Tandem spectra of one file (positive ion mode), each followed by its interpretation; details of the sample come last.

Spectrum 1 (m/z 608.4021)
194.1177,100 C11H16NO2+; 481.3021,78 C24H41N4O6+; 453.3073,77 C23H41N4O5+; 608.4023,54 C31H54N5O7+ precursor; 114.0550,53 C5H8NO2+; 157.0972,39 C7H13N2O2+; 109.1013,20 C8H13+; 58.0654,20 C3H8N+; 95.0856,20 C7H11+; 213.1600,19 C11H21N2O2+; 100.1121,18 C6H14N+; 271.1656,15 C13H23N2O4+; 81.0700,14 C6H9+; 175.1078,14 C7H15N2O3+; 368.2549,13 C19H34N3O4+; 135.1170,13; 121.1012,12; 149.1327,12 C11H17+
Result: Ion C31H54N5O7+, likely [M+H]+ of C31H53N5O7; structure open. It comes off at 536 s.
Structure candidates for C31H53N5O7 [M+H]+, most likely first: 7% CCC(C)C1NC(=O)C2CCCN2C(=O)C(C(C)CC)OC(=O)CCNC(=O)C(C)N(C)C(=O)C(C(C)CC)N(C)C1=O | 6% CCC(C)C1N=C(O)C2CCCN2C(=O)C(CC(C)C)OC(=O)CCN=C(O)C(C)N(C)C(=O)C(C(C)CC)N(C)C1=O | 87% none of these

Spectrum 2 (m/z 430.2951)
214.1074,100 C10H16NO4+; 412.2845,84 C26H38NO3+ loss of H2O; 170.1176,30 C9H16NO2+ (piece *c1c(O)c(C(C)CC)n(C)c1O); 182.1176,27 C10H16NO2+; 394.2738,18 C26H36NO2+ loss of 2 H2O; 430.2949,16 C26H40NO4+ precursor; 413.2879,15; 358.2376,13 C22H32NO3+ (piece *C1C=CC2CC(C)CC(C)C2C1C(=O)c1c(O)c(C(C)CC)n(C)c1O); 161.1325,11 C12H17+; 340.2267,10 C22H30NO2+ loss of C4H10O2; 196.0966,7 C10H14NO3+ (piece *C(=O)c1c(O)c(C(C)CC)n(C)c1O); 316.2267,7 C20H30NO2+; 215.1108,6; 163.1482,6 C12H19+; 196.1334,6 C11H18NO2+; 225.1640,6 C17H21+; 388.2845,6 C24H38NO3+ loss of C2H2O; 213.1637,6 C16H21+
Result: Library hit: CCC(C)c1c(O)c(C(=O)C2C3C(C)CC(C)CC3C=CC2C2(C)OC2C)c(O)n1C; C26H39NO4; [M+H]+. It comes off at 529 s.

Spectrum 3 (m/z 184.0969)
184.0968,100 C9H14NO3+ precursor; 139.0755,32 C8H11O2+ loss of CH3NO; 125.0598,24 C7H9O2+ loss of C2H5NO; 167.0704,20 C9H11O3+ loss of NH3; 72.0809,11 C4H10N+; 166.0860,8 C9H12NO2+ loss of H2O; 142.0498,8 C6H8NO3+ loss of C3H6; 81.0700,5 C6H9+; 157.0861,5 C8H13O3+ loss of HCN; 142.0863,5 C7H12NO2+ loss of C2H2O; 143.0341,4; 121.1013,4; 97.0648,4 C6H9O+ loss of C3H5NO2; 167.1065,4; 141.0546,3 C7H9O3+ loss of C2H5N; 121.0648,3 C8H9O+ loss of CH5NO2; 165.0910,3; 93.0700,3 C7H9+ loss of C2H5NO3
Result: Ion formula C9H14NO3+; adduct and structure open. It comes off at 528 s.

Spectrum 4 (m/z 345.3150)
95.0855,100 C7H11+; 109.1012,90 C8H13+; 345.3147,73 C24H41O+ precursor; 149.1325,64 C11H17+; 177.1638,50 C13H21+; 81.0699,48 C6H9+; 135.1169,47; 123.1168,42; 121.1012,42; 107.0855,29 C8H11+; 163.1481,29 C12H19+; 127.1117,19 C8H15O+; 327.3043,19 C24H39+ loss of H2O; 93.0699,18 C7H9+; 71.0492,13 C4H7O+; 69.0700,13 C5H9+; 203.1796,12 C15H23+; 153.1274,11 C10H17O+
Result: Ion formula C24H41O+; adduct and structure open. It comes off at 541 s.

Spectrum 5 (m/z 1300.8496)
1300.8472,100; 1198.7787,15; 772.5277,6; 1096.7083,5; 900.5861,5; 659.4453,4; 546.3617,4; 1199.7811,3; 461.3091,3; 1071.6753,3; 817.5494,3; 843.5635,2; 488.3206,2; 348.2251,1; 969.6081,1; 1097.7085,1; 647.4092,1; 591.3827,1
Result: No annotation. It comes off at 540 s.

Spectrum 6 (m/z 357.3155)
357.3151,100 C25H41O+ precursor; 95.0856,80 C7H11+; 109.1013,76 C8H13+; 121.1012,52; 81.0700,48 C6H9+; 135.1169,45; 107.0856,45 C8H11+; 149.1326,43 C11H17+; 127.1118,42 C8H15O+; 217.1952,40 C16H25+; 161.1325,39 C12H17+; 123.1168,37; 189.1639,35 C14H21+; 147.1169,35; 133.1013,34; 163.1481,31 C12H19+; 175.1482,28 C13H19+; 119.0856,27 C9H11+
Result: Level 3: related to the [M+H-H2O]+ ion of 24(S)-hydroxycholesterol, CC(C)C(O)CCC(C)C1CCC2C3CC=C4CC(O)CCC4(C)C3CCC12C, with -C2H4 (-28.0313 Da). That gives C25H41O+. It comes off at 541 s.

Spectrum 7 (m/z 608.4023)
194.1177,100 C11H16NO2+; 453.3072,80 C23H41N4O5+; 481.3022,78 C24H41N4O6+; 114.0551,54 C5H8NO2+; 608.4026,53 C31H54N5O7+ precursor; 157.0973,36 C7H13N2O2+; 58.0655,24 C3H8N+; 100.1122,19 C6H14N+; 213.1600,17 C11H21N2O2+; 175.1078,14 C7H15N2O3+; 271.1655,13 C13H23N2O4+; 86.0601,13 C4H8NO+; 340.2228,13 C17H30N3O4+; 368.2547,12 C19H34N3O4+; 482.3062,12; 454.3102,11; 212.1284,11 C11H18NO3+; 95.0856,11 C7H11+
Result: Ion C31H54N5O7+, likely [M+H]+ of C31H53N5O7; structure open. It comes off at 523 s.
Structure candidates for C31H53N5O7 [M+H]+, most likely first: 7% CCC(C)C1NC(=O)C2CCCN2C(=O)C(C(C)CC)OC(=O)CCNC(=O)C(C)N(C)C(=O)C(C(C)CC)N(C)C1=O | 6% CCC(C)C1N=C(O)C2CCCN2C(=O)C(CC(C)C)OC(=O)CCN=C(O)C(C)N(C)C(=O)C(C(C)CC)N(C)C1=O | 87% none of these

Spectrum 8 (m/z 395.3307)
69.0700,100 C5H9+; 395.3309,41 C28H43O+ precursor; 83.0856,32 C6H11+; 57.0702,21 C4H9+; 125.1326,17 C9H17+; 182.1177,17; 377.3200,14 C28H41+ loss of H2O; 251.1795,13 C19H23+; 81.0699,13 C6H9+; 95.0856,12 C7H11+; 213.1639,12 C16H21+; 211.1482,10 C16H19+; 109.1013,9 C8H13+; 199.1483,9 C15H19+; 311.2372,9 C22H31O+ loss of C6H12; 269.1900,9 C19H25O+; 253.1951,8 C19H25+; 293.2266,8 C22H29+
Result: Ion C28H43O+, likely [M+H]+ of C28H42O; structure open. It comes off at 537 s.
Structure candidates, most likely first: 34% CC(C)C(C)C=CC(C)C1CC=C2C3=C(CCC21C)C1(C)CCC(O)CC1=CC3 as [M+H]+ | 14% Cerevisterol, CC(C)C(C)C=CC(C)C1CCC2C3=CC(O)C4(O)CC(O)CCC4(C)C3CCC21C as [M+H-2H2O]+ | 52% none of these

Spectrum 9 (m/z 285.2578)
285.2577,100 C21H33+ precursor; 95.0856,24 C7H11+; 109.1012,19 C8H13+; 81.0699,18 C6H9+; 175.1482,18 C13H19+; 161.1325,17 C12H17+; 189.1639,15 C14H21+ loss of C7H12; 121.1012,14; 149.1326,14 C11H17+; 123.1169,13; 135.1169,12; 107.0856,12 C8H11+; 163.1481,11 C12H19+; 215.1796,10 C16H23+ loss of C5H10; 203.1795,10 C15H23+ loss of C6H10; 147.1169,10; 229.1952,10 C17H25+ loss of C4H8; 119.0856,9 C9H11+
Result: Ion formula C21H33+; adduct and structure open. It comes off at 548 s.
Structure candidates, most likely first: 30% pregnanediol, CC(O)C1CCC2C3CCC4CC(O)CCC4(C)C3CCC12C as [M+H-2H2O]+ | 6% C=C1CCC(=CC=C2CCCC3(C)C(C)CCC23)CC1C as [M+H]+ | 3% bolasterone m, CC1CC2CC(O)CCC2(C)C2CCC3(C)C(CCC3(C)O)C12 as [M+H-2H2O]+ | 61% none of these

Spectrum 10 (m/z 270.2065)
167.1431,100 C11H19O+; 83.0856,53 C6H11+; 270.2072,27 C15H28NO3+ precursor; 86.0601,25 C4H8NO+; 95.0856,23 C7H11+; 149.1326,18 C11H17+; 69.0700,16 C5H9+; 111.0805,15 C7H11O+; 97.1012,13 C7H13+; 73.0649,13 C4H9O+; 97.0649,13 C6H9O+; 57.0702,12 C4H9+; 109.1013,12 C8H13+; 107.0856,11 C8H11+; 121.1012,10; 123.1169,10; 81.0699,8 C6H9+; 168.1466,6
Result: Ion formula C15H28NO3+; adduct and structure open. It comes off at 532 s.

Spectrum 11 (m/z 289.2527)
289.2525,100 C20H33O+ precursor; 203.1795,98 C15H23+ loss of C5H10O; 149.1326,92 C11H17+; 109.1013,87 C8H13+; 121.1012,74; 95.0856,65 C7H11+; 127.1118,61 C8H15O+; 107.0856,60 C8H11+; 271.2421,58 C20H31+ loss of H2O; 123.1169,45; 81.0700,44 C6H9+; 135.1169,41; 163.1482,38 C12H19+; 133.1012,35; 147.1169,34; 187.1484,31 C14H19+; 93.0699,30 C7H9+; 71.0492,26 C4H7O+
Result: Ion formula C20H33O+; adduct and structure open. It comes off at 543 s.

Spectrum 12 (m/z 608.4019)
194.1177,100 C11H16NO2+; 453.3073,79 C23H41N4O5+; 481.3021,71 C24H41N4O6+; 114.0550,52 C5H8NO2+; 608.4023,47 C31H54N5O7+ precursor; 157.0972,41 C7H13N2O2+; 58.0654,22 C3H8N+; 100.1121,19 C6H14N+; 271.1655,16 C13H23N2O4+; 213.1599,15 C11H21N2O2+; 175.1078,15 C7H15N2O3+; 368.2543,15 C19H34N3O4+; 340.2230,12 C17H30N3O4+; 86.0601,12 C4H8NO+; 212.1282,12 C11H18NO3+; 454.3105,11; 482.3055,11; 210.1853,8 C13H24NO+
Result: Ion C31H54N5O7+, likely [M+H]+ of C31H53N5O7; structure open. It comes off at 547 s.
Structure candidates for C31H53N5O7 [M+H]+, most likely first: 7% CCC(C)C1NC(=O)C2CCCN2C(=O)C(C(C)CC)OC(=O)CCNC(=O)C(C)N(C)C(=O)C(C(C)CC)N(C)C1=O | 6% CCC(C)C1N=C(O)C2CCCN2C(=O)C(CC(C)C)OC(=O)CCN=C(O)C(C)N(C)C(=O)C(C(C)CC)N(C)C1=O | 87% none of these

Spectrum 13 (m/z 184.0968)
184.0968,100 C9H14NO3+ precursor; 139.0754,35 C8H11O2+ loss of CH3NO; 125.0598,26 C7H9O2+ loss of C2H5NO; 167.0703,21 C9H11O3+ loss of NH3; 166.0860,9 C9H12NO2+ loss of H2O; 142.0498,9 C6H8NO3+ loss of C3H6; 72.0809,6 C4H10N+; 157.0861,5 C8H13O3+ loss of HCN; 142.0864,4 C7H12NO2+ loss of C2H2O; 81.0699,4 C6H9+; 121.1012,4; 143.0340,4; 97.0648,4 C6H9O+ loss of C3H5NO2; 141.9834,4; 167.1066,3; 117.9797,3; 141.0544,3 C7H9O3+ loss of C2H5N; 93.0699,3 C7H9+ loss of C2H5NO3
Result: Ion formula C9H14NO3+; adduct and structure open. It comes off at 541 s.

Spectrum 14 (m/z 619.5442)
95.0855,100 C7H11+; 109.1012,97 C8H13+; 121.1012,84; 135.1169,73; 81.0699,70 C6H9+; 149.1325,62 C11H17+; 107.0856,55 C8H11+; 123.1168,49; 163.1481,47 C12H19+; 161.1325,42 C12H17+; 147.1168,40; 93.0699,40 C7H9+; 133.1012,38; 127.1118,36 C8H15O+; 119.0856,34 C9H11+; 189.1638,33 C14H21+; 175.1481,32 C13H19+; 203.1796,32 C15H23+
Result: The ion is best explained as C43H71O2+. It comes off at 535 s.

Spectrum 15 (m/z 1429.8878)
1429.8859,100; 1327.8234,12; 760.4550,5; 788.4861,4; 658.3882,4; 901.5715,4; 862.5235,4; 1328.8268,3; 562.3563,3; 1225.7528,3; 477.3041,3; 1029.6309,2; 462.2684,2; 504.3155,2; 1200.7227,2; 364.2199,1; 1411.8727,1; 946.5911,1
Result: Unassigned. It comes off at 532 s.

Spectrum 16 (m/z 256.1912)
167.1431,100 C11H19O+ loss of C3H7NO2; 83.0856,48 C6H11+; 95.0856,26 C7H11+; 149.1325,24 C11H17+; 109.1013,18 C8H13+; 256.1910,16 C14H26NO3+ precursor; 69.0700,15 C5H9+; 111.0805,14 C7H11O+; 121.1013,13; 107.0856,13 C8H11+; 57.0702,13 C4H9+; 123.1169,12; 73.0649,12 C4H9O+; 97.0649,11 C6H9O+; 97.1013,10 C7H13+; 161.1326,10 C12H17+ loss of C2H9NO3; 81.0700,9 C6H9+; 201.1639,8
Result: Ion formula C14H26NO3+; adduct and structure open. It comes off at 547 s.

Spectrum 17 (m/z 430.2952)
214.1074,100 C10H16NO4+; 412.2845,82 C26H38NO3+ loss of H2O; 170.1176,30 C9H16NO2+ (piece *c1c(O)c(C(C)CC)n(C)c1O); 182.1177,26 C10H16NO2+; 394.2740,16 C26H36NO2+ loss of 2 H2O; 430.2948,15 C26H40NO4+ precursor; 413.2878,15; 358.2375,12 C22H32NO3+ (piece *C1C=CC2CC(C)CC(C)C2C1C(=O)c1c(O)c(C(C)CC)n(C)c1O); 340.2268,11 C22H30NO2+ loss of C4H10O2; 161.1325,10 C12H17+; 316.2264,8 C20H30NO2+; 196.0969,7 C10H14NO3+ (piece *C(=O)c1c(O)c(C(C)CC)n(C)c1O); 215.1109,6; 388.2844,6 C24H38NO3+ loss of C2H2O; 196.1333,6 C11H18NO2+; 163.1482,6 C12H19+; 225.1638,5 C17H21+; 213.1637,5 C16H21+
Result: C26H39NO4, [M+H]+, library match (level 2). SMILES CCC(C)c1c(O)c(C(=O)C2C3C(C)CC(C)CC3C=CC2C2(C)OC2C)c(O)n1C. It comes off at 540 s.

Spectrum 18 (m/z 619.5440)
109.1012,100 C8H13+; 95.0855,99 C7H11+; 121.1012,86; 135.1168,74; 81.0699,69 C6H9+; 149.1325,64 C11H17+; 107.0855,56 C8H11+; 123.1168,53; 163.1481,48 C12H19+; 161.1324,44 C12H17+; 147.1168,42; 133.1012,41; 93.0699,40 C7H9+; 175.1481,37 C13H19+; 189.1638,36 C14H21+; 119.0855,36 C9H11+; 153.1274,34 C10H17O+; 127.1117,33 C8H15O+
Result: The ion is best explained as C43H71O2+. It comes off at 524 s.

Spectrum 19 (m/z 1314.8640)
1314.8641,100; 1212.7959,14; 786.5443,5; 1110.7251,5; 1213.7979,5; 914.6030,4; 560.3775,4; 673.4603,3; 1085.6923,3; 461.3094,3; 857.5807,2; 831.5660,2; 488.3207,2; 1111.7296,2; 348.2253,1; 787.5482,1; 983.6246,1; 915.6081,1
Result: Not annotated. It comes off at 544 s.

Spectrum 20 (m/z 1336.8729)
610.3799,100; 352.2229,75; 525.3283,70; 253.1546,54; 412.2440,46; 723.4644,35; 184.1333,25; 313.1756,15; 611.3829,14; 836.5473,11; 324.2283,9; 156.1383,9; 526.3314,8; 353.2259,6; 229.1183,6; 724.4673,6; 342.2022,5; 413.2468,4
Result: Not annotated. It comes off at 538 s.

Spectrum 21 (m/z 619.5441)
95.0856,100 C7H11+; 109.1013,99 C8H13+; 121.1012,85; 135.1169,77; 81.0699,70 C6H9+; 149.1326,61 C11H17+; 107.0856,57 C8H11+; 123.1169,51; 163.1481,49 C12H19+; 161.1325,47 C12H17+; 93.0699,42 C7H9+; 147.1169,42; 133.1013,38; 189.1638,37 C14H21+; 119.0856,36 C9H11+; 175.1482,36 C13H19+; 127.1118,35 C8H15O+; 153.1274,34 C10H17O+
Result: Precursor ion composition C43H71O2+; no structure assigned. It comes off at 546 s.

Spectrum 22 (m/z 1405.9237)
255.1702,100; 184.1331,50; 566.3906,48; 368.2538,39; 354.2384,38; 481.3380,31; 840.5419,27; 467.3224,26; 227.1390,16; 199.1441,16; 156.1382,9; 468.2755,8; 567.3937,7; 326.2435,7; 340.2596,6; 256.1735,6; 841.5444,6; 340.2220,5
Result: Not annotated. It comes off at 545 s.

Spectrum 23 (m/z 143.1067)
71.0492,100 C4H7O+ loss of C4H8O; 107.0856,55 C8H11+ loss of 2 H2O; 85.0648,55 C5H9O+ loss of C3H6O; 125.0962,50 C8H13O+ loss of H2O; 97.1012,27 C7H13+ loss of CH2O2; 143.1068,25 C8H15O2+ precursor; 73.0649,14 C4H9O+ loss of C4H6O; 83.0855,14 C6H11+ loss of C2H4O2; 55.0546,11 C4H7+ loss of C4H8O2; 83.0492,9 C5H7O+ loss of C3H8O; 69.0336,8 C4H5O+ loss of C4H10O; 57.0702,8 C4H9+ loss of C4H6O2; 81.0700,5 C6H9+ loss of C2H6O2; 126.0995,5; 125.0234,4; 108.0888,4; 67.0544,4; 72.0525,3
Result: Ion C8H15O2+, likely [M+H]+ of C8H14O2; structure open. It comes off at 548 s.

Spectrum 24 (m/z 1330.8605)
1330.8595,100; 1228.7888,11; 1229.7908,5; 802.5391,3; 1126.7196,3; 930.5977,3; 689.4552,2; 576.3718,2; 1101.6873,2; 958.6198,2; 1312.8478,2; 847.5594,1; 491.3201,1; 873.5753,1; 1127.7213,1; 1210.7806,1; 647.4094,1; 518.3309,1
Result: Unassigned. It comes off at 530 s.

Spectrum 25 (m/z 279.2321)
81.0699,100 C6H9+; 95.0856,98 C7H11+; 67.0544,65 C5H7+; 279.2321,65 C18H31O2+ precursor; 109.1012,53 C8H13+; 123.1168,39; 149.0234,24; 137.1325,20 C10H17+; 121.1012,20; 107.0855,16 C8H11+; 93.0700,15 C7H9+; 135.1168,15; 69.0700,14 C5H9+; 261.2215,13 C18H29O+ loss of H2O; 173.1325,13; 175.1482,12 C13H19+; 83.0855,11 C6H11+; 149.1327,10 C11H17+
Result: Ion formula C18H31O2+; adduct and structure open. It comes off at 534 s.

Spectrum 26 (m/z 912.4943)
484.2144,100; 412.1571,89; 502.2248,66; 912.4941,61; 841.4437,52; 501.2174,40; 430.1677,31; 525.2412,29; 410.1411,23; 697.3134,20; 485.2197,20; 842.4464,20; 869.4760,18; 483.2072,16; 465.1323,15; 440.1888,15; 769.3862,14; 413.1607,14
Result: No annotation. It comes off at 544 s.

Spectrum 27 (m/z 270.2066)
167.1431,100 C11H19O+; 83.0855,52 C6H11+; 270.2068,26 C15H28NO3+ precursor; 95.0856,23 C7H11+; 86.0601,22 C4H8NO+; 149.1325,16 C11H17+; 69.0700,16 C5H9+; 111.0805,13 C7H11O+; 57.0702,12 C4H9+; 73.0649,12 C4H9O+; 97.0648,12 C6H9O+; 109.1012,12 C8H13+; 97.1012,12 C7H13+; 107.0855,11 C8H11+; 123.1168,10; 121.1013,9; 81.0699,7 C6H9+; 168.1463,6
Result: Ion formula C15H28NO3+; adduct and structure open. It comes off at 545 s.

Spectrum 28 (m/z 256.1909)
167.1431,100 C11H19O+ loss of C3H7NO2; 83.0856,53 C6H11+; 95.0856,21 C7H11+; 256.1910,19 C14H26NO3+ precursor; 149.1325,18 C11H17+; 69.0700,15 C5H9+; 73.0648,13 C4H9O+; 111.0805,13 C7H11O+; 97.1013,12 C7H13+; 97.0649,12 C6H9O+; 57.0702,12 C4H9+; 109.1013,10 C8H13+; 107.0856,9 C8H11+; 123.1169,9; 121.1012,8; 81.0700,7 C6H9+; 238.1801,7 C14H24NO2+ loss of H2O; 168.1465,6
Result: Ion formula C14H26NO3+; adduct and structure open. It comes off at 537 s.

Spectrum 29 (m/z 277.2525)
109.1012,100 C8H13+; 95.0855,71 C7H11+; 81.0699,64 C6H9+; 259.2421,38 C19H31+ loss of H2O; 123.1168,36; 277.2524,36 C19H33O+ precursor; 149.1325,29 C11H17+; 135.1169,27; 137.1326,23 C10H17+; 121.1012,22; 111.1168,22 C8H15+; 107.0856,21 C8H11+; 127.1118,19 C8H15O+; 93.0699,18 C7H9+; 69.0700,17 C5H9+; 191.1795,17 C14H23+ loss of C5H10O; 71.0492,16 C4H7O+; 177.1638,16 C13H21+
Result: Ion formula C19H33O+; adduct and structure open. It comes off at 541 s.

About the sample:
Organism: Alternaria
Acquired on: Q Exactive
Study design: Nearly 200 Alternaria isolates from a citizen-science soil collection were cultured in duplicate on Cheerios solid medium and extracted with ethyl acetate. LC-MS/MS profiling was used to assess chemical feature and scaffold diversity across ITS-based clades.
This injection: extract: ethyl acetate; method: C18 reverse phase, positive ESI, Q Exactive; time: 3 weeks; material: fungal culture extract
Data set: Chemical and Genetic Fungal Diversity
